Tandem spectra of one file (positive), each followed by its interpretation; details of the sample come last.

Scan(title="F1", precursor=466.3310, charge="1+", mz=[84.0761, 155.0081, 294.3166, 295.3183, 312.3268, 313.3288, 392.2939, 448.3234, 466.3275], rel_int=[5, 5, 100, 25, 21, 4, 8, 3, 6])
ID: C23H49NO6P+; most likely C23H48NO6P as [M+H]+. No structure assigned. Class: Glycerophospholipids. RT 522 s.
Peak formulas, by exact mass: 466.3275: C23H49NO6P+ precursor; 392.2939: C20H43NO4P+ loss of C3H6O2; 312.3268: C20H42NO+; 294.3166: C20H40N+
Chance of each structure for C23H48NO6P [M+H]+: 9% CCCCCCCCC=CCCCCCCCCNCCOP(=O)(O)OCC(O)CO (in silico); 91% something else

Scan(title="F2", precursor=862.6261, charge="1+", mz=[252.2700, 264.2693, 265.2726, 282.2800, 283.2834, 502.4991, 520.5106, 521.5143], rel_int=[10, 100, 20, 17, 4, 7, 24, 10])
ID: Lipid Hex2Cer 18:1;O2/16:0 (C46H87NO13, [M+H]+), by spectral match. RT 687 s.
Peak formulas, by exact mass: 520.5106: C34H66NO2+; 502.4991: C34H64NO+; 282.2800: C18H36NO+; 264.2693: C18H34N+

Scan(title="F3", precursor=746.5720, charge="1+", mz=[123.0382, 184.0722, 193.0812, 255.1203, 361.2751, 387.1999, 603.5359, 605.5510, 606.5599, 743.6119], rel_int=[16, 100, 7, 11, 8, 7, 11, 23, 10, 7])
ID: Composition C41H81NO8P+; not identified further. Class: Glycerophospholipids. RT 721 s.
Peak formulas, by exact mass: 606.5599: C35H77NO4P+; 605.5510: C39H73O4+; 603.5359: C39H71O4+; 361.2751: C23H37O3+; 184.0722: C9H12O4+•

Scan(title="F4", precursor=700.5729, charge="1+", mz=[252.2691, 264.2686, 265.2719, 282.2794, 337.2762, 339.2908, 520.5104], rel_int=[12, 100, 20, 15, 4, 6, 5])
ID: hexosylceramide; HexCer 18:1;O2/16:0; C40H77NO8; [M+H]+. RT 714 s.
Peak formulas, by exact mass: 520.5104: C34H66NO2+; 339.2908: C21H39O3+; 282.2794: C18H36NO+; 264.2686: C18H34N+; 252.2691: C17H34N+

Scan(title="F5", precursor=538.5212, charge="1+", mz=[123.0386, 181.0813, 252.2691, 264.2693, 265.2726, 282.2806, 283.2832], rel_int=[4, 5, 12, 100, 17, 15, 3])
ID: Level 3: Cer 18:1;O2/16:0 | C34H67NO3 | [M+H]+. RT 780 s.
Peak formulas, by exact mass: 264.2693: C18H34N+; 252.2691: C17H34N+

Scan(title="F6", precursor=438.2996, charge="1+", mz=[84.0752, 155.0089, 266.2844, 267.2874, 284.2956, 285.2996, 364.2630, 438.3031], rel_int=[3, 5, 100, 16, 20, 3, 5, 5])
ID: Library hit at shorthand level: LPE O-16:1 | C21H44NO6P | [M+H]+. The chain is known only by its carbons and double bonds. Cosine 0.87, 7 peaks. RT 475 s.
Peak formulas, by exact mass: 438.3031: C21H45NO6P+ precursor; 284.2956: C18H38NO+; 266.2844: C18H36N+

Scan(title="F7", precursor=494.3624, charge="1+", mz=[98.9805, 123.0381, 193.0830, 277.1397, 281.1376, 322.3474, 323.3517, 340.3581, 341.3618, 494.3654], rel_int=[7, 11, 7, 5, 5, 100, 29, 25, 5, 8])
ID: Lipid LPE O-20:1 (C25H52NO6P, [M+H]+); chains and positions are not fixed. RT 568 s.
Peak formulas, by exact mass: 494.3654: C25H53NO6P+ precursor; 340.3581: C22H46NO+; 322.3474: C22H44N+

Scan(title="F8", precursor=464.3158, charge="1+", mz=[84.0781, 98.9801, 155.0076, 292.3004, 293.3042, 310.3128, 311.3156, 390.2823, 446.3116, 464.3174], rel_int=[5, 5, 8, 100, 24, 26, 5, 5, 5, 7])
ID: LPE O-18:2, C23H46NO6P, [M+H]+ (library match). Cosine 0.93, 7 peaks. RT 487 s.
Peak formulas, by exact mass: 464.3174: C23H47NO6P+ precursor; 292.3004: C20H38N+

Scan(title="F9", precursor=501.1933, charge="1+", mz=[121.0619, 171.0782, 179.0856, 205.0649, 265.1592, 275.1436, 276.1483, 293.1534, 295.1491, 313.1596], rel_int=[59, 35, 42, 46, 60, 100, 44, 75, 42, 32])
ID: [M+H]+ of Fluticasone propionate (C25H31F3O5S); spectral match. CCC(=O)OC1(C(=O)SCF)C(C)CC2C3CC(F)C4=CC(=O)C=CC4(C)C3(F)C(O)CC21C. RT 443 s.
Peak formulas, by exact mass: 293.1534: C20H21O2+; 205.0649: C15H9O+; 179.0856: C14H11+

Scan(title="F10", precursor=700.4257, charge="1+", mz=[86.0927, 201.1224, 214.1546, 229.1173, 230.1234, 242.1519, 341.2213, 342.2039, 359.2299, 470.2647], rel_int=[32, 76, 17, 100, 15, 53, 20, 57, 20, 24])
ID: Composition C32H58N7O10+; not identified further. Class: Carboxylic acids and derivatives. RT 294 s.
Peak formulas, by exact mass: 359.2299: C16H31N4O5+; 342.2039: C17H24N7O+; 229.1173: C8H15N5O3+•; 214.1546: C10H20N3O2+

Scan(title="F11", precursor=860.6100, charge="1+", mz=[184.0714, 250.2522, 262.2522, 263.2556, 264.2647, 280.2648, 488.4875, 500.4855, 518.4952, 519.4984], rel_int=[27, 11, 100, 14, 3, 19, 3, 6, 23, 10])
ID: C46H86NO13+; most likely C46H85NO13 as [M+H]+. No structure assigned. RT 654 s.
Peak formulas, by exact mass: 518.4952: C34H64NO2+; 262.2522: C18H32N+; 250.2522: C17H32N+

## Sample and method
Sample origin: Homo sapiens
Acquired on: maXis
Preparation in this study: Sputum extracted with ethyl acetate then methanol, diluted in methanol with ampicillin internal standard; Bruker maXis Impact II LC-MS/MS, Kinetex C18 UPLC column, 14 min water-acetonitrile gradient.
Material: sputum
Extract: ethyl acetate and methanol
Method: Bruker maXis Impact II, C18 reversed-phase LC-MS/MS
Clinical group: cystic fibrosis
Dataset: Longitudinal CF Sputum Samples
MassIVE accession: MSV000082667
